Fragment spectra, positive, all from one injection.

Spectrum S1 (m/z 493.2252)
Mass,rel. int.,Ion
86.0968,0.07,C5H12N+
130.0651,0.08,C9H8N+
170.0959,0.06,C12H12N+
226.1547,1.00,C11H20N3O2+
227.1580,0.14,
234.0586,0.02,
319.1468,0.02,
329.1851,0.03,
336.1735,0.41,C22H24O3+•
337.1766,0.03,
373.2357,0.06,
374.2417,0.04,
493.2265,0.07,C27H33N4O3S+ (precursor)
ID: Ion C27H33N4O3S+, likely [M+H]+ of C27H32N4O3S; structure open. Confidence 0.95. Elutes at 20.5 min.
Possible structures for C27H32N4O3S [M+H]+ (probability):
  CN(C)c1cccc2c(S(=O)(=O)NCCCCCNC(=O)Cc3c[nH]c4ccccc34)cccc12 (in silico) 0.11
  not listed 0.89

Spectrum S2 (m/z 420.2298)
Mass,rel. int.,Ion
57.0706,0.45,C4H9+
86.0969,1.00,C5H12N+
170.0961,0.68,C12H12N+
171.1040,0.13,C12H13N+•
172.1114,0.07,
174.0911,0.23,C11H12NO+
186.0911,0.06,C12H12NO+
202.0852,0.05,
234.0578,0.19,
319.1466,0.14,
336.1734,0.94,
337.1755,0.07,
376.2586,0.16,
420.2310,0.33,C22H34N3O3S+ (precursor)
ID: Ion C22H34N3O3S+, likely [M+H]+ of C22H33N3O3S; structure open. Likely class: Naphthalenes. Confidence 0.97. Elutes at 21.0 min.
Possible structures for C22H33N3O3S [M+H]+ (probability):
  CC(C)CC(=O)NCCCCCNS(=O)(=O)c1cccc2c(N(C)C)cccc12 (in silico) 0.20
  not listed 0.80

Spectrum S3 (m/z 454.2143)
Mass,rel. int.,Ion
84.0813,0.07,C5H10N+
86.0969,1.00,C5H12N+
169.0881,0.03,
170.0961,0.66,C12H12N+
171.1035,0.13,
172.1118,0.03,
174.0911,0.24,C11H12NO+
186.0911,0.07,C12H12NO+
202.0862,0.06,C12H12NO2+
234.0580,0.16,C12H12NO2S+
319.1471,0.09,C17H23N2O2S+ (C8H9NO lost)
336.1735,0.62,C22H24O3+•
337.1778,0.05,
454.2140,0.09,C25H32N3O3S+ (precursor)
ID: Ion C25H32N3O3S+, likely [M+H]+ of C25H31N3O3S; structure open. Likely class: Naphthalenes. Confidence 0.99. Elutes at 21.3 min.
Possible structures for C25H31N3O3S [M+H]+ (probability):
  CN(C)c1cccc2c(S(=O)(=O)NCCCCCNC(=O)Cc3ccccc3)cccc12 (in silico) 0.22
  not listed 0.78

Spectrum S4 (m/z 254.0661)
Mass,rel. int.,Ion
69.0704,0.04,
87.0809,0.05,C5H11O+ (C7H5NS2 lost)
88.0220,1.00,C3H6NS+ (C9H10OS lost)
167.9935,0.79,C7H6NS2+ (C5H10O lost)
168.9969,0.04,
236.0560,0.21,C12H14NS2+ (H2O lost)
254.0664,0.08,C12H16NOS2+ (precursor)
ID: Ion C12H16NOS2+, likely [M+H]+ of C12H15NOS2; structure open. Likely class: Benzothiazoles. Confidence 0.87. Elutes at 21.5 min.
Possible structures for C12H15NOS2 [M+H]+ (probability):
  4-(1,3-benzothiazol-2-ylsulfanyl)-2-methylbutan-2-ol, CC(C)(O)CCSc1nc2ccccc2s1 0.04
  5-(1,3-benzothiazol-2-ylsulfanyl)pentan-1-ol, OCCCCCSc1nc2ccccc2s1 0.04
  3-(1,3-benzothiazol-2-ylsulfanyl)pentan-3-ol, CCC(O)(CC)Sc1nc2ccccc2s1 0.03
  not listed 0.89

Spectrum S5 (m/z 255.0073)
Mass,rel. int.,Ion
69.0704,0.04,
87.0809,0.06,
88.0219,1.00,C3H6NS+ (C7H5NS2 lost)
121.1014,0.02,
167.9935,0.67,C7H6NS2+ (C3H5NS lost)
168.9966,0.08,
169.9891,0.04,
236.0559,0.15,
237.0586,0.03,
ID: Ion C10H11N2S3+, likely [M+H]+ of C10H10N2S3; structure open. Likely class: Benzothiazoles. Confidence 0.91. Elutes at 21.8 min.
Possible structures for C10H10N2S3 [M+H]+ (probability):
  1,3-benzothiazol-2-yl N,N-dimethylcarbamodithioate, CN(C)C(=S)Sc1nc2ccccc2s1 0.26
  c1ccc2sc(SC3NCCS3)nc2c1 (in silico) 0.03
  not listed 0.71

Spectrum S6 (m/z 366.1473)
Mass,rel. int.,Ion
86.0967,0.02,C5H12N+
157.0885,0.20,C11H11N+•
170.0962,0.18,C12H12N+ (C5H12N2O4S lost)
171.1039,0.16,C12H13N+•
172.0754,0.19,C11H10NO+ (C6H14N2O3S lost)
174.0910,0.09,C11H12NO+ (C6H12N2O3S lost)
186.0911,0.05,C12H12NO+ (C5H12N2O3S lost)
202.0866,0.02,C12H12NO2+ (C5H12N2O2S lost)
203.0939,0.03,C12H13NO2+•
234.0575,0.03,
263.0840,0.03,
319.1468,0.06,
351.1241,0.16,
366.1476,1.00,C17H24N3O4S+ (precursor)
ID: Ion C17H24N3O4S+, likely [M+H]+ of C17H23N3O4S; structure open. Confidence 0.90. Elutes at 22.1 min.

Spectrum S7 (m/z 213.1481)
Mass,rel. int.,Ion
57.0705,0.58,C4H9+ (C8H12O3 lost)
83.0860,0.08,C6H11+ (C6H10O3 lost)
95.0859,0.37,C7H11+ (C5H10O3 lost)
107.0857,0.08,C8H11+ (C4H10O3 lost)
109.1013,1.00,C8H13+ (C4H8O3 lost)
111.0805,0.27,C7H11O+ (C5H10O2 lost)
123.1169,0.11,C9H15+ (C3H6O3 lost)
125.0961,0.31,C8H13O+ (C4H8O2 lost)
139.0752,0.49,C8H11O2+ (C4H10O lost)
149.1323,0.62,C11H17+ (CH2O2 + H2O lost)
151.1479,0.44,C11H19+ (CH2O3 lost)
153.0908,0.11,C9H13O2+ (C3H8O lost)
167.1427,0.60,C11H19O+ (CH2O2 lost)
195.1377,0.50,C12H19O2+ (H2O lost)
ID: Ion C12H21O3+, likely [M+H]+ of C12H20O3; structure open. Confidence 0.94. Elutes at 22.1 min.

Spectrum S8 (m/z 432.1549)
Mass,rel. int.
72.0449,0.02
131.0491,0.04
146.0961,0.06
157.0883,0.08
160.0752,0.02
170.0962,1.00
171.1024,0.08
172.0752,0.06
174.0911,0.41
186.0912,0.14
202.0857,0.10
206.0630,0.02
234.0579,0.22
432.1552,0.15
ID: No confident match or formula. Elutes at 22.2 min.

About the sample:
Source given for the study: environmental samples
Study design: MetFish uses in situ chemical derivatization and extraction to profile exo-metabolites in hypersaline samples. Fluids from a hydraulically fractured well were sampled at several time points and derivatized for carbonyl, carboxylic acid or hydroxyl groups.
Run details: method: carboxylic derivatization
Dataset: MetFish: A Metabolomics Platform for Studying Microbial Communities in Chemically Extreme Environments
